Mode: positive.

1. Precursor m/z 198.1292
115.0547:84[C9H7+ (C5H9N lost)] 127.0538:139[C10H7+ (C4H9N lost)] 128.0615:124[C10H8+•] 129.0688:69[C10H9+ (C4H7N lost)] 130.0646:78[C9H8N+ (C5H8 lost)] 141.0695:150[C11H9+ (C3H7N lost)] 142.0650:65[C10H8N+ (C4H8 lost)] 144.0797:59[C10H10N+ (C4H6 lost)] 154.0648:891[C11H8N+ (C3H8 lost)] 155.0717:47 167.0733:629 168.0803:999[C12H10N+ (C2H6 lost)] 181.0877:55 182.0970:295
Result: The ion is C14H16N+. (p = 0.94). Retention time: 7.0 min.

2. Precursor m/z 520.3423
86.0962:66[C5H12N+] 104.1070:912[C5H14NO+] 184.0735:999[C5H15NO4P+] 258.1108:24 337.2742:21 502.3300:171[C26H49NO6P+ (H2O lost)] 520.3405:866[C26H51NO7P+ (precursor)]
Result: lysophosphatidylcholine; LPC 18:2; C26H50NO7P; [M+H]+. Retention time: 7.1 min.

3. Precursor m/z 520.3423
60.0801:132[C3H10N+] 67.0535:22 81.0697:26 86.0963:495[C5H12N+] 95.0845:21 104.1070:857[C5H14NO+] 124.9998:201[C2H6O4P+] 166.0623:65[C5H13NO3P+] 184.0733:999[C5H15NO4P+]
Result: lysophosphatidylcholine; LPC 18:2; C26H50NO7P; [M+H]+. Retention time: 7.1 min.

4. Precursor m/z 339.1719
129.0699:240[C10H9+] 130.0649:759[C9H8N+] 143.0728:167[C10H9N+•] 144.0808:156[C10H10N+ (C10H13NO3 lost)] 154.0649:613[C11H8N+ (C9H15NO3 lost)] 155.0728:413[C11H9N+•] 156.0804:529[C11H10N+ (C9H13NO3 lost)] 168.0805:775[C12H10N+ (C8H13NO3 lost)] 169.0886:560[C12H11N+•] 181.0761:238[C12H9N2+ (C8H14O3 lost)] 182.0966:266[C13H12N+ (C7H11NO3 lost)] 183.1042:999[C13H13N+•] 198.1279:992[C14H16N+ (C6H7NO3 lost)] 199.0863:289[C12H11N2O+ (C8H12O2 lost)]
Result: Likely formula C20H22N2O3 ([M+H]+, ion C20H23N2O3+). (p = 0.99). Retention time: 7.1 min.
Structure candidates for C20H22N2O3 [M+H]+, most likely first: 30% CC(=O)C1=C(O)C(Cc2c[nH]c3cccc(CC=C(C)C)c23)N=C1O; 15% CC(O)=C1C(=O)C2C3C4CNc5cccc(c54)CC3C(C)(C)N2C1=O; 6% CC(=O)C1=C(O)C2c3c[nH]c4cccc(c34)CC2C(C)(C)N(C)C1=O; 49% none of these

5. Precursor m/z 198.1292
129.0697:73[C10H9+ (C4H7N lost)] 130.0647:97[C9H8N+ (C5H8 lost)] 143.0716:46 143.0846:32 144.0806:39[C10H10N+ (C4H6 lost)] 154.0647:344[C11H8N+ (C3H8 lost)] 155.0727:258[C11H9N+•] 156.0804:295[C11H10N+ (C3H6 lost)] 168.0804:545[C12H10N+ (C2H6 lost)] 169.0886:476[C12H11N+•] 170.0972:78 182.0961:191[C13H12N+ (CH4 lost)] 183.1038:866[C13H13N+•] 198.1279:999[C14H16N+ (precursor)]
Result: The ion is C14H16N+. (p = 0.99). Retention time: 7.1 min.

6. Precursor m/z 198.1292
115.0527:75 127.0538:133[C10H7+ (C4H9N lost)] 128.0620:74 129.0698:72[C10H9+ (C4H7N lost)] 130.0653:46[C9H8N+ (C5H8 lost)] 141.0700:133[C11H9+ (C3H7N lost)] 143.0724:48 144.0794:35 154.0649:750[C11H8N+ (C3H8 lost)] 155.0729:37 167.0730:632 168.0806:999[C12H10N+ (C2H6 lost)] 182.0965:255[C13H12N+ (CH4 lost)] 183.1036:52
Result: The ion is C14H16N+. (p = 0.94). Retention time: 7.1 min.

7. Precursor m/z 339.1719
129.0697:182[C10H9+] 130.0650:754[C9H8N+] 143.0728:132[C10H9N+•] 154.0648:641[C11H8N+ (C9H15NO3 lost)] 155.0730:338[C11H9N+•] 156.0803:459[C11H10N+ (C9H13NO3 lost)] 168.0803:766[C12H10N+ (C8H13NO3 lost)] 169.0888:560[C12H11N+•] 171.0912:112 181.0765:197[C12H9N2+ (C8H14O3 lost)] 182.0965:305[C13H12N+ (C7H11NO3 lost)] 183.1039:999[C13H13N+•] 198.1280:950[C14H16N+ (C6H7NO3 lost)] 199.0865:276[C12H11N2O+ (C8H12O2 lost)]
Result: Likely formula C20H22N2O3 ([M+H]+, ion C20H23N2O3+). (p = 0.99). Retention time: 7.1 min.
Structure candidates for C20H22N2O3 [M+H]+, most likely first: 30% CC(=O)C1=C(O)C(Cc2c[nH]c3cccc(CC=C(C)C)c23)N=C1O; 15% CC(O)=C1C(=O)C2C3C4CNc5cccc(c54)CC3C(C)(C)N2C1=O; 6% CC(=O)C1=C(O)C2c3c[nH]c4cccc(c34)CC2C(C)(C)N(C)C1=O; 49% none of these

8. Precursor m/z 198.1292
129.0695:81[C10H9+ (C4H7N lost)] 130.0650:95[C9H8N+ (C5H8 lost)] 143.0810:53 144.0792:69 154.0647:484[C11H8N+ (C3H8 lost)] 155.0724:283[C11H9N+•] 156.0803:387[C11H10N+ (C3H6 lost)] 168.0802:659[C12H10N+ (C2H6 lost)] 169.0887:500[C12H11N+•] 170.0964:88[C12H12N+ (C2H4 lost)] 181.1016:44[C14H13+ (NH3 lost)] 182.0965:238[C13H12N+ (CH4 lost)] 183.1038:999[C13H13N+•] 198.1273:983[C14H16N+ (precursor)]
Result: The ion is C14H16N+. (p = 0.99). Retention time: 7.1 min.

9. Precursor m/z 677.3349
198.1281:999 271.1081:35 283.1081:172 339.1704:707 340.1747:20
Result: No confident match or formula. Retention time: 7.1 min.

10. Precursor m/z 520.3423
55.0535:21 60.0799:178[C3H10N+] 67.0533:30 71.0725:23 81.0696:27 86.0962:469[C5H12N+] 95.0851:32 104.1069:913[C5H14NO+] 124.9998:209[C2H6O4P+] 166.0619:51[C5H13NO3P+] 184.0732:999[C5H15NO4P+]
Result: Level 3: LPC 18:2 | C26H50NO7P | [M+H]+. The chain is known only by its carbons and double bonds. Retention time: 7.1 min.

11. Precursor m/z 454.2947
44.0489:420[C2H6N+] 62.0593:275[C2H8NO+] 216.0632:31 282.2789:51[C18H36NO+ (C3H9O6P lost)] 313.2741:999[C19H37O3+ (C2H8NO4P lost)] 393.2395:99[C19H38O6P+ (C2H7NO lost)] 436.2823:555[C21H43NO6P+ (H2O lost)] 454.2930:927[C21H45NO7P+ (precursor)]
Result: Lipid: LPE 16:0 (C21H44NO7P, [M+H]+). Retention time: 7.1 min.

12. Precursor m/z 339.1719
129.0695:204[C10H9+] 130.0649:719[C9H8N+] 143.0723:124[C10H9N+•] 144.0804:164[C10H10N+ (C10H13NO3 lost)] 154.0648:652[C11H8N+ (C9H15NO3 lost)] 155.0728:430[C11H9N+•] 156.0805:410[C11H10N+ (C9H13NO3 lost)] 168.0805:758[C12H10N+ (C8H13NO3 lost)] 169.0888:561[C12H11N+•] 181.0760:218[C12H9N2+ (C8H14O3 lost)] 182.0963:263[C13H12N+ (C7H11NO3 lost)] 183.1037:902[C13H13N+•] 198.1273:999[C14H16N+ (C6H7NO3 lost)] 199.0857:236[C12H11N2O+ (C8H12O2 lost)]
Result: Likely formula C20H22N2O3 ([M+H]+, ion C20H23N2O3+). (p = 0.99). Retention time: 7.1 min.
Structure candidates for C20H22N2O3 [M+H]+, most likely first: 30% CC(=O)C1=C(O)C(Cc2c[nH]c3cccc(CC=C(C)C)c23)N=C1O; 15% CC(O)=C1C(=O)C2C3C4CNc5cccc(c54)CC3C(C)(C)N2C1=O; 6% CC(=O)C1=C(O)C2c3c[nH]c4cccc(c34)CC2C(C)(C)N(C)C1=O; 49% none of these

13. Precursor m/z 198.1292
129.0702:107[C10H9+ (C4H7N lost)] 142.0644:41[C10H8N+ (C4H8 lost)] 143.0715:41 144.0806:85[C10H10N+ (C4H6 lost)] 154.0647:437[C11H8N+ (C3H8 lost)] 155.0723:265[C11H9N+•] 156.0806:257[C11H10N+ (C3H6 lost)] 167.0718:47 168.0802:565[C12H10N+ (C2H6 lost)] 169.0889:726[C12H11N+•] 181.1004:52[C14H13+ (NH3 lost)] 182.0951:204[C13H12N+ (CH4 lost)] 183.1040:981[C13H13N+•] 198.1275:999[C14H16N+ (precursor)]
Result: The ion is C14H16N+. (p = 0.99). Retention time: 7.1 min.

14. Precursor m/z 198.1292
65.0378:66[C5H5+ (C9H11N lost)] 77.0384:129[C6H5+ (C8H11N lost)] 115.0533:150[C9H7+ (C5H9N lost)] 127.0535:143[C10H7+ (C4H9N lost)] 128.0613:91 129.0696:82[C10H9+ (C4H7N lost)] 130.0646:66[C9H8N+ (C5H8 lost)] 141.0696:129[C11H9+ (C3H7N lost)] 144.0817:67 154.0650:753[C11H8N+ (C3H8 lost)] 167.0728:737 168.0801:999[C12H10N+ (C2H6 lost)] 180.0797:62 182.0967:293[C13H12N+ (CH4 lost)]
Result: The ion is C14H16N+. (p = 0.94). Retention time: 7.1 min.

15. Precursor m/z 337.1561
182.0811:28 196.1115:133[C14H14N+ (C6H7NO3 lost)] 239.0815:34 263.0814:159[C16H11N2O2+ (C4H10O lost)] 281.0921:999[C16H13N2O3+ (C4H8 lost)]
Result: Likely formula C20H20N2O3 ([M+H]+, ion C20H21N2O3+). (p = 0.89). Retention time: 7.1 min.
Structure candidates for C20H20N2O3 [M+H]+, most likely first: 46% Griseofamine B, CC(=O)C1=C(O)C2Cc3c[nH]c4cccc(c34)C(C=C(C)C)N2C1=O; 54% none of these

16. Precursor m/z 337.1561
130.0646:50[C9H8N+] 154.0650:55[C11H8N+ (C9H13NO3 lost)] 155.0605:60[C10H7N2+ (C10H14O3 lost)] 169.0758:734[C11H9N2+ (C9H12O3 lost)] 180.0804:64[C13H10N+ (C7H11NO3 lost)] 181.0880:160[C13H11N+•] 196.1115:181[C14H14N+ (C6H7NO3 lost)] 206.0842:105[C14H10N2+•] 207.0918:60[C14H11N2+ (C6H10O3 lost)] 235.0858:65[C15H11N2O+ (C5H10O2 lost)] 236.0706:54[C15H10NO2+ (C5H11NO lost)] 239.0812:138[C14H11N2O2+ (C6H10O lost)] 263.0818:999[C16H11N2O2+ (C4H10O lost)] 281.0919:94[C16H13N2O3+ (C4H8 lost)]
Result: Likely formula C20H20N2O3 ([M+H]+, ion C20H21N2O3+). (p = 0.94). Retention time: 7.1 min.

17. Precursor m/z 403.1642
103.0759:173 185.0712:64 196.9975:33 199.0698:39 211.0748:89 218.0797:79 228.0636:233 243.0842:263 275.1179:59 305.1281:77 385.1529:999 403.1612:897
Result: Not annotated. Retention time: 7.1 min.

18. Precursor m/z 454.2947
44.0491:709[C2H6N+] 62.0594:146[C2H8NO+] 155.0101:56[C3H8O5P+] 239.2368:24 282.2792:47[C18H36NO+ (C3H9O6P lost)] 313.2743:999[C19H37O3+ (C2H8NO4P lost)] 314.2772:22 393.2396:36
Result: LPE 16:0, C21H44NO7P, [M+H]+; lysophosphatidylethanolamine by its class-specific fragments. Retention time: 7.1 min.

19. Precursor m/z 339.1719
69.0691:236[C5H9+] 129.0695:247[C10H9+] 130.0649:854[C9H8N+] 144.0802:119[C10H10N+ (C10H13NO3 lost)] 154.0648:647[C11H8N+ (C9H15NO3 lost)] 155.0724:260[C11H9N+•] 156.0801:465[C11H10N+ (C9H13NO3 lost)] 168.0804:562[C12H10N+ (C8H13NO3 lost)] 169.0887:469[C12H11N+•] 181.0762:163[C12H9N2+ (C8H14O3 lost)] 182.0966:314[C13H12N+ (C7H11NO3 lost)] 183.1041:999[C13H13N+•] 198.1276:854[C14H16N+ (C6H7NO3 lost)] 199.0856:209[C12H11N2O+ (C8H12O2 lost)]
Result: Likely formula C20H22N2O3 ([M+H]+, ion C20H23N2O3+). (p = 0.99). Retention time: 7.2 min.
Structure candidates for C20H22N2O3 [M+H]+, most likely first: 30% CC(=O)C1=C(O)C(Cc2c[nH]c3cccc(CC=C(C)C)c23)N=C1O; 15% CC(O)=C1C(=O)C2C3C4CNc5cccc(c54)CC3C(C)(C)N2C1=O; 6% CC(=O)C1=C(O)C2c3c[nH]c4cccc(c34)CC2C(C)(C)N(C)C1=O; 49% none of these

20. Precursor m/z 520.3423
60.0802:26 86.0962:22 104.1067:848[C5H14NO+] 105.1086:24 125.0001:35 184.0729:999[C5H15NO4P+] 185.0762:28 258.1103:24 433.2313:23 502.3283:181[C26H49NO6P+ (H2O lost)] 520.3389:853[C26H51NO7P+ (precursor)]
Result: Fragments are those of a lysophosphatidylcholine. Mass fits LPC 18:2, C26H50NO7P, as [M+H]+. Retention time: 7.2 min.

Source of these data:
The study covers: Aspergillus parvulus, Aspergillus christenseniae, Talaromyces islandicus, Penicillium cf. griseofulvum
MS platform: 6545 Q-TOF LC/MS
Project: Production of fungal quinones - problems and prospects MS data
